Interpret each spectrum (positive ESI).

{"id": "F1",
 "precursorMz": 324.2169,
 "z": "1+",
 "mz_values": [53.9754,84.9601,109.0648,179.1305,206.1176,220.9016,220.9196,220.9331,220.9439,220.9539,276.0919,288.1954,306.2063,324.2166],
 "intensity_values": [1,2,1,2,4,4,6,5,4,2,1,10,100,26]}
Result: Likely formula C18H29NO4 ([M+H]+, ion C18H30NO4+). Retention 4.6 min.
Peaks:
- 324.2166 = C18H30NO4+ (precursor)
- 306.2063 = C18H28NO3+ (H2O lost)
- 288.1954 = C18H26NO2+ (2 H2O lost)
- 206.1176 = C12H16NO2+

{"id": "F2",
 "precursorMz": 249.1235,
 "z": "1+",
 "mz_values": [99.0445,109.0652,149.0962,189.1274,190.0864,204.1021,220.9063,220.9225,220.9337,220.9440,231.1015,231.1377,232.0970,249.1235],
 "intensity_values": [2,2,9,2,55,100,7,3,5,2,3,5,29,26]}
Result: Likely formula C13H16N2O3 ([M+H]+, ion C13H17N2O3+). Retention 4.6 min.
Peaks:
- 249.1235 = C13H17N2O3+ (precursor)
- 232.0970 = C13H14NO3+ (NH3 lost)
- 204.1021 = C12H14NO2+ (CH3NO lost)
- 190.0864 = C11H12NO2+ (C2H5NO lost)
- 149.0962 = C10H13O+
Structure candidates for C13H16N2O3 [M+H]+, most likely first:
- 2-(5-methoxy-1,3-dimethyl-2-oxoindol-3-yl)acetamide, COc1ccc2c(c1)C(C)(CC(N)=O)C(=O)N2C (0.30)
- something else (0.70)

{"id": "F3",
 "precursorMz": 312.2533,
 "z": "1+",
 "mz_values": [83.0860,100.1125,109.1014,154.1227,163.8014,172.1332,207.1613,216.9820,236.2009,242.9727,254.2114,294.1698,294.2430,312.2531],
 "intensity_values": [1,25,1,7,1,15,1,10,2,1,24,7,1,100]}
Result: The ion is best explained as C18H34NO3+. Retention 4.7 min.
Peaks:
- 312.2531 = C18H34NO3+ (precursor)
- 294.2430 = C18H32NO2+ (H2O lost)
- 254.2114 = C15H28NO2+ (C3H6O lost)
- 236.2009 = C15H26NO+ (C3H8O2 lost)
- 172.1332 = C9H18NO2+
- 154.1227 = C9H16NO+
- 109.1014 = C8H13+
- 100.1125 = C6H14N+

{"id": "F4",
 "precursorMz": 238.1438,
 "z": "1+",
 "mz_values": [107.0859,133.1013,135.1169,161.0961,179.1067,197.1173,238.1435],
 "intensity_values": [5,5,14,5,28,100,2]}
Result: The ion is C13H20NO3+. Retention 4.7 min.
Peaks:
- 238.1435 = C13H20NO3+ (precursor)
- 197.1173 = C11H17O3+ (C2H3N lost)
- 179.1067 = C11H15O2+ (C2H5NO lost)
- 161.0961 = C11H13O+ (C2H7NO2 lost)
- 135.1169 = C10H15+
- 133.1013 = C10H13+
- 107.0859 = C8H11+

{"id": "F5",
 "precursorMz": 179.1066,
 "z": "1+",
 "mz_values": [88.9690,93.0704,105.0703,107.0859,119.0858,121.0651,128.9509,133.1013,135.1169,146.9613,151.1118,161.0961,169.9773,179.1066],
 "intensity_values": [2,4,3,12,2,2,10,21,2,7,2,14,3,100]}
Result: The ion is C11H15O2+. Co-elutes with F4, which gives this ion as a fragment: possibly formed in the source. Retention 4.8 min.
Peaks:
- 179.1066 = C11H15O2+ (precursor)
- 161.0961 = C11H13O+ (H2O lost)
- 151.1118 = C10H15O+ (CO lost)
- 135.1169 = C10H15+ (CO2 lost)
- 133.1013 = C10H13+ (CH2O2 lost)
- 121.0651 = C8H9O+ (C3H6O lost)
- 119.0858 = C9H11+ (C2H4O2 lost)
- 107.0859 = C8H11+ (C3H4O2 lost)
- 105.0703 = C8H9+ (C3H6O2 lost)
- 93.0704 = C7H9+ (C4H6O2 lost)

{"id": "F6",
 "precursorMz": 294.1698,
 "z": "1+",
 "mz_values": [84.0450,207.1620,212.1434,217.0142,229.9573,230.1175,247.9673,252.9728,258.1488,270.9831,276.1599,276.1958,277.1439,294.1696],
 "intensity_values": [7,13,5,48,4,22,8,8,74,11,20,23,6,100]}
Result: The ion is C16H24NO4+. Retention 4.8 min.
Peaks:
- 294.1696 = C16H24NO4+ (precursor)
- 277.1439 = C16H21O4+ (NH3 lost)
- 276.1599 = C16H22NO3+ (H2O lost)
- 258.1488 = C16H20NO2+ (2 H2O lost)
- 230.1175 = C14H16NO2+ (C2H8O2 lost)
- 212.1434 = C15H18N+ (CH6O4 lost)
- 207.1620 = C13H21NO+•
- 84.0450 = C4H6NO+

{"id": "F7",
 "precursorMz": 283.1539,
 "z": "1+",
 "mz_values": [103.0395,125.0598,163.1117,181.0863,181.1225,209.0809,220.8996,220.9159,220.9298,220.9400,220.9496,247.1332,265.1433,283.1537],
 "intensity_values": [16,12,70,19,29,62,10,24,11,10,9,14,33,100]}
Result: Likely formula C15H22O5 ([M+H]+, ion C15H23O5+). Retention 4.8 min.
Peaks:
- 283.1537 = C15H23O5+ (precursor)
- 265.1433 = C15H21O4+ (H2O lost)
- 247.1332 = C15H19O3+ (2 H2O lost)
- 209.0809 = C11H13O4+ (C4H10O lost)
- 181.1225 = C11H17O2+
- 181.0863 = C10H13O3+
- 163.1117 = C11H15O+
- 125.0598 = C7H9O2+
- 103.0395 = C4H7O3+

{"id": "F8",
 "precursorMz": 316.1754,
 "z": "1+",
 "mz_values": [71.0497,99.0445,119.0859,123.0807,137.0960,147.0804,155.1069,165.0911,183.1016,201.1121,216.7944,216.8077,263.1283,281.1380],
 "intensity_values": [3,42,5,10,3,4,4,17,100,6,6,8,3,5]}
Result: Likely formula C15H22O6 ([M+NH4]+, ion C15H26NO6+). Retention 4.8 min.
Peaks:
- 281.1380 = C15H21O5+ (H2O + NH3 lost)
- 201.1121 = C10H17O4+
- 183.1016 = C10H15O3+
- 165.0911 = C10H13O2+
- 155.1069 = C9H15O2+
- 123.0807 = C8H11O+
- 119.0859 = C9H11+
- 99.0445 = C5H7O2+

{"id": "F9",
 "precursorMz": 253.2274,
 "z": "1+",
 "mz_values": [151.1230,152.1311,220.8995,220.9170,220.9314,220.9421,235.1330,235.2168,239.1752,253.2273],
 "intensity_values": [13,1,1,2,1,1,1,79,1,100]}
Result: Likely formula C15H28N2O ([M+H]+, ion C15H29N2O+). Retention 4.9 min.
Peaks:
- 253.2273 = C15H29N2O+ (precursor)
- 235.2168 = C15H27N2+ (H2O lost)
- 151.1230 = C9H15N2+

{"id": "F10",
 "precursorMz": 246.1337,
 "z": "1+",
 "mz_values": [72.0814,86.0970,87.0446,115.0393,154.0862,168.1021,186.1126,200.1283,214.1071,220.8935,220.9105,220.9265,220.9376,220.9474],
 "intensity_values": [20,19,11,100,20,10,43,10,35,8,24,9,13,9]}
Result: Likely formula C11H19NO5 ([M+H]+, ion C11H20NO5+). Likely class: Carboxylic acids and derivatives. Retention 4.9 min.
Peaks:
- 214.1071 = C10H16NO4+ (CH4O lost)
- 200.1283 = C10H18NO3+ (CH2O2 lost)
- 186.1126 = C9H16NO3+ (C2H4O2 lost)
- 168.1021 = C9H14NO2+ (C2H6O3 lost)
- 154.0862 = C8H12NO2+ (C3H8O3 lost)
- 115.0393 = C5H7O3+
- 87.0446 = C4H7O2+
- 86.0970 = C5H12N+
- 72.0814 = C4H10N+
Structure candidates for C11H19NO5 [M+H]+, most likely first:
- 2-[(4-methoxy-4-oxobutanoyl)amino]-3-methylpentanoic acid, CCC(C)C(NC(=O)CCC(=O)OC)C(=O)O (0.10)
- something else (0.90)

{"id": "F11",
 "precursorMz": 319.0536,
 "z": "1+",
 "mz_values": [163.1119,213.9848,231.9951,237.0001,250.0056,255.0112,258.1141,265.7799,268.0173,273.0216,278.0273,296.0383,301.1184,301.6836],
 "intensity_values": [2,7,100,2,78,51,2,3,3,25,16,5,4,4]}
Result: Unassigned. Retention 4.9 min.

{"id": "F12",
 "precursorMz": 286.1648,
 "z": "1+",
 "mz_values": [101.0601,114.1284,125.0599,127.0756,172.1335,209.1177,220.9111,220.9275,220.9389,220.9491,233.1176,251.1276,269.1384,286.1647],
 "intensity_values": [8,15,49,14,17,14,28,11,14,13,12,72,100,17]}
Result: The ion is C14H24NO5+. Retention 5.0 min.
Peaks:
- 286.1647 = C14H24NO5+ (precursor)
- 269.1384 = C14H21O5+ (NH3 lost)
- 251.1276 = C14H19O4+ (H2O + NH3 lost)
- 233.1176 = C14H17O3+ (2 H2O + NH3 lost)
- 209.1177 = C12H17O3+ (C2H7NO2 lost)
- 172.1335 = C9H18NO2+
- 127.0756 = C7H11O2+
- 125.0599 = C7H9O2+
- 101.0601 = C5H9O2+

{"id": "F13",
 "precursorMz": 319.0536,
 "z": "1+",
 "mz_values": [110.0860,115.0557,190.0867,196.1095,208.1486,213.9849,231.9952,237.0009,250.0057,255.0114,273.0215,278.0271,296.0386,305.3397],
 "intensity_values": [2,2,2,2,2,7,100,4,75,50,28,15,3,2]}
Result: Not annotated. Retention 5.0 min.

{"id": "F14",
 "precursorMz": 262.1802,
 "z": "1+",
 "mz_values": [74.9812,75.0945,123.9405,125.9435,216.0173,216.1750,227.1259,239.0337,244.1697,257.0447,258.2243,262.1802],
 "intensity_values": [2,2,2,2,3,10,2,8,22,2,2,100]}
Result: The ion is C16H24NO2+. Retention 5.1 min.
Peaks:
- 262.1802 = C16H24NO2+ (precursor)
- 244.1697 = C16H22NO+ (H2O lost)
- 216.1750 = C15H22N+ (CH2O2 lost)
Structure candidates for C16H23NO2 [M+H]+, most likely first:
- CC1CC2=CC(=O)C3CCCN4CCCC23C4(O)C1 (0.12)
- something else (0.88)

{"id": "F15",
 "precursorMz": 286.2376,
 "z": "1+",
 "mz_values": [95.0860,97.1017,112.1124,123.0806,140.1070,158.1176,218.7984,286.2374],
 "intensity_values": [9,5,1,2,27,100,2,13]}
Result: Likely formula C16H31NO3 ([M+H]+, ion C16H32NO3+). Retention 5.1 min.
Peaks:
- 286.2374 = C16H32NO3+ (precursor)
- 158.1176 = C8H16NO2+
- 140.1070 = C8H14NO+
- 97.1017 = C7H13+
- 95.0860 = C7H11+

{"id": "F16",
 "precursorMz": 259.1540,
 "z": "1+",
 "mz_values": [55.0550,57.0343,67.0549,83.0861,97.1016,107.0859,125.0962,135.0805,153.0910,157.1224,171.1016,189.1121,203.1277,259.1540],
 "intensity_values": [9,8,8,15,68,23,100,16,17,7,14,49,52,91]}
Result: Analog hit: Diethyl 2-methyl-3-oxosuccinate | CCOC(=O)C(=O)C(C)C(=O)OCC | [M+H]+ | delta +56.0626 | +C4H8. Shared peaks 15, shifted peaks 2. Likely C13H22O5, observed as [M+H]+. The scaffold is a hypothesis. Retention 5.2 min.
Peaks:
- 259.1540 = C13H23O5+ (precursor)
- 203.1277 = C10H19O4+ (C3H4O lost)
- 157.1224 = C9H17O2+
- 153.0910 = C9H13O2+
- 135.0805 = C9H11O+
- 125.0962 = C8H13O+
- 107.0859 = C8H11+
- 97.1016 = C7H13+
- 83.0861 = C6H11+
- 67.0549 = C5H7+
- 57.0343 = C3H5O+
- 55.0550 = C4H7+

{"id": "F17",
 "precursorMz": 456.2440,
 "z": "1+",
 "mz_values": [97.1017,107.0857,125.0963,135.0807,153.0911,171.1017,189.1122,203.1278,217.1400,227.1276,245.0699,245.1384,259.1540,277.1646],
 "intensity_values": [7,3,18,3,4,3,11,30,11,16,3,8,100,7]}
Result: Likely formula C19H34O11 ([M+NH4]+, ion C19H38NO11+). Likely class: Glycerolipids. Retention 5.2 min.
Peaks:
- 277.1646 = C13H25O6+
- 259.1540 = C13H23O5+
- 245.1384 = C12H21O5+
- 227.1276 = C12H19O4+
- 203.1278 = C10H19O4+
- 189.1122 = C9H17O4+
- 153.0911 = C9H13O2+
- 125.0963 = C8H13O+
- 97.1017 = C7H13+

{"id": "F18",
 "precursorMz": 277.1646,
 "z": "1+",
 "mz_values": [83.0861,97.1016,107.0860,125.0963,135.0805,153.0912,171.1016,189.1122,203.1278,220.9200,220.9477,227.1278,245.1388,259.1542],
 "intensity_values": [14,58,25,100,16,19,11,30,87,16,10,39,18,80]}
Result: Likely formula C13H24O6 ([M+H]+, ion C13H25O6+). Retention 5.2 min.
Peaks:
- 259.1542 = C13H23O5+ (H2O lost)
- 245.1388 = C12H21O5+ (CH4O lost)
- 227.1278 = C12H19O4+ (CH6O2 lost)
- 203.1278 = C10H19O4+ (C3H6O2 lost)
- 189.1122 = C9H17O4+ (C4H8O2 lost)
- 171.1016 = C9H15O3+
- 135.0805 = C9H11O+
- 125.0963 = C8H13O+
- 107.0860 = C8H11+
- 97.1016 = C7H13+
- 83.0861 = C6H11+
Structure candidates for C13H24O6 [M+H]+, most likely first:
- 9-O-(2,3-dihydroxypropyl) 1-O-methyl nonanedioate, COC(=O)CCCCCCCC(=O)OCC(O)CO (in silico) (0.14)
- something else (0.86)

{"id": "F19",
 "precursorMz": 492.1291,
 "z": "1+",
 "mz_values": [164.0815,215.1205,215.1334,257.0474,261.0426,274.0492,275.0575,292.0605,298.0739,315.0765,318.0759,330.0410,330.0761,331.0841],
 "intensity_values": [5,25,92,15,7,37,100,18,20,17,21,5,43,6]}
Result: Not annotated. Retention 5.2 min.

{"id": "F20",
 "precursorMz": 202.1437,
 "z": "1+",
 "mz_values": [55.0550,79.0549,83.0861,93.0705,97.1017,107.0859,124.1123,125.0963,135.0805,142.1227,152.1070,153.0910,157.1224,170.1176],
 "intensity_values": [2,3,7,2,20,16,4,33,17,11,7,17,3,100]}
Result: The ion is C10H20NO3+. Retention 5.2 min.
Peaks:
- 170.1176 = C9H16NO2+ (CH4O lost)
- 153.0910 = C9H13O2+ (CH7NO lost)
- 152.1070 = C9H14NO+ (CH6O2 lost)
- 142.1227 = C8H16NO+ (C2H4O2 lost)
- 135.0805 = C9H11O+ (CH9NO2 lost)
- 125.0963 = C8H13O+ (C2H7NO2 lost)
- 124.1123 = C8H14N+ (C2H6O3 lost)
- 107.0859 = C8H11+ (C2H9NO3 lost)
- 97.1017 = C7H13+
- 83.0861 = C6H11+

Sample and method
Source given for the study: Synechococcus and Environmental
Mass spectrometer: Q-Exactive HF
Preparation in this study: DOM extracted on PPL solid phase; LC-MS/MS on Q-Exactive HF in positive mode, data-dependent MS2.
Method: Q-Exactive HF, positive mode, MS2
Study: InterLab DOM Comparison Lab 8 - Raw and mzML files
